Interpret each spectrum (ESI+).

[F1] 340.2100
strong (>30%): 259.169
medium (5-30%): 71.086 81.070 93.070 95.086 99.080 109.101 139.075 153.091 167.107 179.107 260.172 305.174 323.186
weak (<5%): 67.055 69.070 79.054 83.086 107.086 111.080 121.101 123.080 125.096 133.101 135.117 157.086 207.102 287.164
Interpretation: C18H30NO5+; most likely C18H26O5 as [M+NH4]+. No structure assigned. RT 3.8 min.
Assigned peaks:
  m/z 67.055 C5H7+
  m/z 71.086 C5H11+
  m/z 81.070 C6H9+
  m/z 93.070 C7H9+
  m/z 95.086 C7H11+
  m/z 99.080 C6H11O+
  m/z 107.086 C8H11+
  m/z 109.101 C8H13+
  m/z 139.075 C8H11O2+
  m/z 153.091 C9H13O2+
  m/z 167.107 C10H15O2+
  m/z 179.107 C11H15O2+
  m/z 259.169 C17H23O2+ loss of CH7NO3
  m/z 287.164 C18H23O3+ loss of 2 H2O + NH3
  m/z 305.174 C18H25O4+ loss of H2O + NH3
  m/z 323.186 C18H27O5+ loss of NH3

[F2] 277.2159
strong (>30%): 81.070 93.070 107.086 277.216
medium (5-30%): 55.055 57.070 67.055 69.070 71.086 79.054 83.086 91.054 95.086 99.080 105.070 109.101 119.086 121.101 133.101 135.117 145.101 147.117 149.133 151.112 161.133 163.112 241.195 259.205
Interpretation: Composition C18H29O2+; not identified further. RT 3.8 min.
Assigned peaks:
  m/z 55.055 C4H7+
  m/z 57.070 C4H9+
  m/z 67.055 C5H7+
  m/z 69.070 C5H9+
  m/z 71.086 C5H11+
  m/z 79.054 C6H7+
  m/z 81.070 C6H9+
  m/z 83.086 C6H11+
  m/z 91.054 C7H7+
  m/z 93.070 C7H9+
  m/z 95.086 C7H11+
  m/z 99.080 C6H11O+
  m/z 105.070 C8H9+
  m/z 107.086 C8H11+
  m/z 109.101 C8H13+
  m/z 119.086 C9H11+
  m/z 133.101 C10H13+
  m/z 135.117 C10H15+
  m/z 145.101 C11H13+
  m/z 147.117 C11H15+
  m/z 149.133 C11H17+
  m/z 151.112 C10H15O+
  m/z 161.133 C12H17+
  m/z 163.112 C11H15O+
  m/z 241.195 C18H25+ loss of 2 H2O
  m/z 259.205 C18H27O+ loss of H2O
  m/z 277.216 C18H29O2+ precursor

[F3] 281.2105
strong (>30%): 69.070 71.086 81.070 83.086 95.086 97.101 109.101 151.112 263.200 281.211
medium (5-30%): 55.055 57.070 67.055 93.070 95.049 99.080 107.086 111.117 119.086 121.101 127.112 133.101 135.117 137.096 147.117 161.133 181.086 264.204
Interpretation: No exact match. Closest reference: FA 18:2;O ([M+H-H2O]+ 279.2319), shifted by +1.9793 (+O -CH2). Ion formula C17H29O3+. The link is tentative. RT 3.8 min.
Assigned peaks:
  m/z 55.055 C4H7+
  m/z 57.070 C4H9+
  m/z 67.055 C5H7+
  m/z 69.070 C5H9+
  m/z 71.086 C5H11+
  m/z 81.070 C6H9+
  m/z 83.086 C6H11+
  m/z 93.070 C7H9+
  m/z 95.049 C6H7O+
  m/z 95.086 C7H11+
  m/z 97.101 C7H13+
  m/z 99.080 C6H11O+
  m/z 107.086 C8H11+
  m/z 109.101 C8H13+
  m/z 111.117 C8H15+
  m/z 119.086 C9H11+
  m/z 133.101 C10H13+
  m/z 135.117 C10H15+
  m/z 137.096 C9H13O+
  m/z 147.117 C11H15+
  m/z 151.112 C10H15O+
  m/z 161.133 C12H17+
  m/z 263.200 C17H27O2+ loss of H2O
  m/z 281.211 C17H29O3+ precursor

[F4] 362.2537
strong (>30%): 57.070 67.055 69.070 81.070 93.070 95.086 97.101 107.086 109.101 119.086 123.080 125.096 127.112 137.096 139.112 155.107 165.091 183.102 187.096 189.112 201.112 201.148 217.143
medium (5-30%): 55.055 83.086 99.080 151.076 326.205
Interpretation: C18H36NO6+; most likely C18H32O6 as [M+NH4]+. No structure assigned. RT 3.8 min.
Assigned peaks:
  m/z 55.055 C4H7+
  m/z 57.070 C4H9+
  m/z 67.055 C5H7+
  m/z 69.070 C5H9+
  m/z 81.070 C6H9+
  m/z 83.086 C6H11+
  m/z 93.070 C7H9+
  m/z 95.086 C7H11+
  m/z 97.101 C7H13+
  m/z 99.080 C6H11O+
  m/z 107.086 C8H11+
  m/z 109.101 C8H13+
  m/z 119.086 C9H11+
  m/z 127.112 C8H15O+
  m/z 137.096 C9H13O+
  m/z 139.112 C9H15O+
  m/z 151.076 C9H11O2+
  m/z 155.107 C9H15O2+
  m/z 165.091 C10H13O2+
  m/z 183.102 C10H15O3+
  m/z 187.096 C9H15O4+
  m/z 189.112 C9H17O4+
  m/z 201.112 C10H17O4+
  m/z 201.148 C11H21O3+
  m/z 217.143 C11H21O4+

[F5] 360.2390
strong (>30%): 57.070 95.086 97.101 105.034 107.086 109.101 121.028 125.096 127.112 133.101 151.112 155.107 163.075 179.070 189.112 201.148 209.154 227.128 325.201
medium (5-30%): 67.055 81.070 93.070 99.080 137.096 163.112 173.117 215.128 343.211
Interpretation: Composition C18H34NO6+; not identified further. RT 3.8 min.
Assigned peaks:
  m/z 57.070 C4H9+
  m/z 67.055 C5H7+
  m/z 81.070 C6H9+
  m/z 93.070 C7H9+
  m/z 95.086 C7H11+
  m/z 97.101 C7H13+
  m/z 99.080 C6H11O+
  m/z 105.034 C7H5O+
  m/z 107.086 C8H11+
  m/z 109.101 C8H13+
  m/z 121.028 C7H5O2+
  m/z 127.112 C8H15O+
  m/z 133.101 C10H13+
  m/z 137.096 C9H13O+
  m/z 151.112 C10H15O+
  m/z 155.107 C9H15O2+
  m/z 163.075 C10H11O2+
  m/z 163.112 C11H15O+
  m/z 173.117 C9H17O3+
  m/z 179.070 C10H11O3+
  m/z 189.112 C9H17O4+
  m/z 201.148 C11H21O3+
  m/z 209.154 C13H21O2+
  m/z 215.128 C11H19O4+
  m/z 227.128 C12H19O4+
  m/z 325.201 C18H29O5+ loss of H2O + NH3
  m/z 343.211 C18H31O6+ loss of NH3

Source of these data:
Source: Homo sapiens
Mass spectrometer: Q Exactive
Material: arm skin swab
Extract: ethanol-water (9:1)
Time: day 7
Method: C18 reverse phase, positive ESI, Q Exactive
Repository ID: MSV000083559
